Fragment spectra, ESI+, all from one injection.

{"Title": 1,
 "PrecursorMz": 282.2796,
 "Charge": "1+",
 "peak_list": [[282.280,100,"precursor"],[72.045,60,"C3H6NO+"],[69.070,13,"C5H9+"],[114.092,11,"C6H12NO+ loss of C12H24"],[83.086,11,"C6H11+ loss of C12H25NO"],[128.108,10,"C7H14NO+ loss of C11H22"],[97.101,9,"C7H13+ loss of C11H23NO"],[57.070,9,"C4H9+"],[95.086,6,"C7H11+ loss of C11H25NO"],[81.070,6,"C6H9+"],[142.123,6,"C8H16NO+ loss of C10H20"],[71.086,6,"C5H11+"],[55.055,5,"C4H7+"],[156.139,5,"C9H18NO+ loss of C9H18"]]}
ID: The ion is C18H36NO+. Class: Fatty Acyls. Estimated probability 1.00. Retention 5.7 min.

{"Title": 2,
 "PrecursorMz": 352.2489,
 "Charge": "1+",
 "peak_list": [[352.249,100,"precursor"],[95.086,97,"C7H11+"],[81.070,94,"C6H9+"],[103.076,93,"C5H11O2+"],[97.102,92,"C7H13+"],[83.086,90,"C6H11+"],[69.070,81,"C5H9+"],[109.102,57,"C8H13+"],[57.070,50,"C4H9+"],[67.055,44,"C5H7+"],[55.055,42,"C4H7+"],[111.117,40,"C8H15+"],[71.086,38,"C5H11+"],[110.060,35,"C6H8NO+"]]}
ID: The ion is C20H34NO4+. Estimated probability 1.00. Retention 5.7 min.

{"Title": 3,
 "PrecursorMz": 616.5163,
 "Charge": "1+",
 "peak_list": [[279.232,100,"C18H31O2+"],[95.086,69,"C7H11+"],[81.070,67,"C6H9+"],[297.243,47,"C18H33O3+"],[109.102,46,"C8H13+"],[121.102,33,"C9H13+"],[235.206,33,"C16H27O+"],[217.196,32,"C16H25+"],[135.117,31,"C10H15+"],[97.101,30,"C7H13+"],[123.117,30,"C9H15+"],[67.055,29,"C5H7+"],[261.222,28,"C18H29O+"],[69.070,26,"C5H9+"]]}
ID: The ion is C35H70NO7+. Class: Fatty Acyls. Estimated probability 1.00. Retention 5.7 min.

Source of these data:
Sample origin: Mus musculus
Mass spectrometer: Q-Exactive
Study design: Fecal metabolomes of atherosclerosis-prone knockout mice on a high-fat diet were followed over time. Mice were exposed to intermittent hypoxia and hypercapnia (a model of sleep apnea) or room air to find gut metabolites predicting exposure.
Material: feces
Study: assorted dataset
Tags: hypoxia atherosclerosis sleep apnea
